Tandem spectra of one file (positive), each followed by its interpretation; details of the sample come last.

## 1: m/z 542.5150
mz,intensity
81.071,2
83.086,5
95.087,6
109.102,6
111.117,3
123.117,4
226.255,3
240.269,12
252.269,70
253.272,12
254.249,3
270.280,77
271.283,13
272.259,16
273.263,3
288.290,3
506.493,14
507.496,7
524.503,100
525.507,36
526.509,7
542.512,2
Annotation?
Ion C33H68NO4+, likely [M+H]+ of C33H67NO4; structure open. Class: Sphingolipids. Confidence 0.99. RT 551 s.
Assigned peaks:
- 542.512 C33H68NO4+ (precursor)
- 524.503 C33H66NO3+
- 272.259 C16H34NO2+
- 270.280 C17H36NO+
- 252.269 C17H34N+
- 240.269 C16H34N+
- 109.102 C8H13+
- 83.086 C6H11+

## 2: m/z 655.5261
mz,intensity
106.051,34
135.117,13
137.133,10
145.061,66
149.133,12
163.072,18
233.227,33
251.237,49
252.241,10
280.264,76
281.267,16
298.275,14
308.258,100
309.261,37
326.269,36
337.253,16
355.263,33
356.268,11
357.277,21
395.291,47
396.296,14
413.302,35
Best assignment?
Ion C37H71N2O7+, likely [M+H]+ of C37H70N2O7; structure open. Class: Carboxylic acids and derivatives. Confidence 0.99. RT 554 s.
Structure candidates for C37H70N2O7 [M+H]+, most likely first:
- CC(C)CCCCCCCCCCCC(=O)OC(CCCCCCCCCCCC(C)C)CC(=O)NCC(=O)NC(CO)C(=O)O 49%
- NAGlySer 15:0/17:0, CCCCCCCCCCCCCCC(=O)OC(CCCCCCCC)CCCCCCCC(=O)NCC(=O)NC(CO)C(=O)O 5%
- none of these 46%
Assigned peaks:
- 413.302 C22H41N2O5+
- 395.291 C22H39N2O4+
- 357.277 C19H37N2O4+
- 355.263 C24H35O2+
- 337.253 C24H33O+
- 326.269 C19H36NO3+
- 308.258 C19H34NO2+
- 298.275 C18H36NO2+
- 280.264 C18H34NO+
- 251.237 C17H31O+
- 233.227 C17H29+
- 163.072 C5H11N2O4+
- 149.133 C11H17+
- 145.061 C5H9N2O3+
- 137.133 C10H17+
- 135.117 C10H15+
- 106.051 C3H8NO3+

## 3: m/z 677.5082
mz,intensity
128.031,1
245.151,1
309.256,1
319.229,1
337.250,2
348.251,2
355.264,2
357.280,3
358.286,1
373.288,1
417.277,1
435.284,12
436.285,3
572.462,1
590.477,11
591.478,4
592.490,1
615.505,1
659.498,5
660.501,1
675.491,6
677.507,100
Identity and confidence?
Ion C37H70N2NaO7+, likely [M+Na]+ of C37H70N2O7; structure open. Class: Carboxylic acids and derivatives. Confidence 0.94. RT 554 s.
Structure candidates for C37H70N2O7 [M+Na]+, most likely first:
- CC(C)CCCCCCCCCCCC(=O)OC(CCCCCCCCCCCC(C)C)CC(=O)NCC(=O)NC(CO)C(=O)O 48%
- NAGlySer 15:0/17:0, CCCCCCCCCCCCCCC(=O)OC(CCCCCCCC)CCCCCCCC(=O)NCC(=O)NC(CO)C(=O)O 7%
- CCCC(C)CCCCCCCCCC(CC(=O)NCC(=O)NC(CO)C(=O)O)OC(=O)CCCCCCCCCCCC(C)C 5%
- none of these 40%
Assigned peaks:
- 677.507 C37H70N2NaO7+ (precursor)
- 659.498 C37H68N2NaO6+
- 590.477 C34H65NNaO5+
- 435.284 C22H40N2NaO5+
- 357.280 C24H37O2+
- 355.264 C24H35O2+

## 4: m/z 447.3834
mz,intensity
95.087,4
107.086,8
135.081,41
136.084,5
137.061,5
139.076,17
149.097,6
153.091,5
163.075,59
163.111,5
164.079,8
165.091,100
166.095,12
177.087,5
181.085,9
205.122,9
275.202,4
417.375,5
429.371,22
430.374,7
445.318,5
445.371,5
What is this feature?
The ion is C29H51O3+. Class: Prenol lipids. Confidence 1.00. RT 555 s.
Assigned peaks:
- 417.375 C28H49O2+
- 275.202 C18H27O2+
- 205.122 C13H17O2+
- 165.091 C10H13O2+
- 163.075 C10H11O2+
- 153.091 C9H13O2+
- 149.097 C10H13O+
- 139.076 C8H11O2+
- 137.061 C8H9O2+
- 135.081 C9H11O+
- 107.086 C8H11+

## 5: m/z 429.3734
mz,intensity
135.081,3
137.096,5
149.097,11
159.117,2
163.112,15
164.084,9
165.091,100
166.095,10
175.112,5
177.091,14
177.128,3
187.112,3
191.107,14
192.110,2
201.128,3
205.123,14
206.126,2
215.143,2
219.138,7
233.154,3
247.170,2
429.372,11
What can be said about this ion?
The ion is C29H49O2+. Confidence 0.98. RT 562 s.
Assigned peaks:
- 429.372 C29H49O2+ (precursor)
- 219.138 C14H19O2+
- 205.123 C13H17O2+
- 191.107 C12H15O2+
- 177.091 C11H13O2+
- 175.112 C12H15O+
- 165.091 C10H13O2+
- 163.112 C11H15O+
- 149.097 C10H13O+
- 137.096 C9H13O+

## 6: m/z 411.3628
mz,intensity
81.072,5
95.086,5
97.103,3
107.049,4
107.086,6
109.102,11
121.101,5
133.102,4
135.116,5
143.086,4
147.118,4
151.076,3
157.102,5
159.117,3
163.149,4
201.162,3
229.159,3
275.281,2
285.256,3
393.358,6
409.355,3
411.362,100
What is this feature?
The ion is C29H47O+. Class: Steroids and steroid derivatives. Confidence 0.99. RT 568 s.
Structure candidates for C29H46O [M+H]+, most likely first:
- C=C(C(C)C)C1CC1C(C)C1CCC2C3CC=C4CC(O)CCC4(C)C3CCC12C 15%
- C=C(CCC(C)C1CC1C)C1CCC2C3CC=C4CC(O)CCC4(C)C3CCC12C 10%
- 4alpha-methyl-5alpha-ergosta-8,14,24(28)-trien-3beta-ol, C=C(CCC(C)C1CC=C2C3=C(CCC21C)C1(C)CCC(O)C(C)C1CC3)C(C)C 10%
- CC1(C)CC=C(CCC2CCC3C4CC=C5CC(O)CCC5(C)C4CCC23C)CC1 4%
- none of these 61%
Assigned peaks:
- 229.159 C16H21O+
- 163.149 C12H19+
- 159.117 C12H15+
- 157.102 C12H13+
- 147.118 C11H15+
- 143.086 C11H11+
- 133.102 C10H13+
- 121.101 C9H13+
- 109.102 C8H13+
- 107.086 C8H11+
- 107.049 C7H7O+
- 95.086 C7H11+

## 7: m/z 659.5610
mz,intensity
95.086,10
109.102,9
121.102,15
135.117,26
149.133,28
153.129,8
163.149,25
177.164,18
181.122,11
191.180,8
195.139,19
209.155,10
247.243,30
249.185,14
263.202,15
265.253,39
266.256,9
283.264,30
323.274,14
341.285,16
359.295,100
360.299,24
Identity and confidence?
Ion C42H75O5+, likely [M+H]+ of C42H74O5; structure open. Class: Steroids and steroid derivatives. Confidence 0.91. RT 569 s.
Assigned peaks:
- 359.295 C24H39O2+
- 341.285 C24H37O+
- 323.274 C24H35+
- 283.264 C18H35O2+
- 265.253 C18H33O+
- 263.202 C17H27O2+
- 249.185 C16H25O2+
- 247.243 C18H31+
- 209.155 C13H21O2+
- 195.139 C12H19O2+
- 191.180 C14H23+
- 181.122 C11H17O2+
- 177.164 C13H21+
- 163.149 C12H19+
- 153.129 C10H17O+
- 149.133 C11H17+
- 135.117 C10H15+
- 121.102 C9H13+
- 109.102 C8H13+
- 95.086 C7H11+

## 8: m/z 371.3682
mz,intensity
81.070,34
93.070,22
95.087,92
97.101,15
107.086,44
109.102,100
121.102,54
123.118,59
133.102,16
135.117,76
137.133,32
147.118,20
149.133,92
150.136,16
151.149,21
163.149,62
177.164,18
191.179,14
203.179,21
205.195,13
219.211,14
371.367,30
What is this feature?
The ion is C27H47+. Confidence 1.00. RT 573 s.
Assigned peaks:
- 371.367 C27H47+ (precursor)
- 219.211 C16H27+
- 203.179 C15H23+
- 191.179 C14H23+
- 177.164 C13H21+
- 163.149 C12H19+
- 151.149 C11H19+
- 149.133 C11H17+
- 147.118 C11H15+
- 137.133 C10H17+
- 135.117 C10H15+
- 133.102 C10H13+
- 123.118 C9H15+
- 121.102 C9H13+
- 109.102 C8H13+
- 107.086 C8H11+
- 97.101 C7H13+
- 95.087 C7H11+
- 93.070 C7H9+
- 81.070 C6H9+
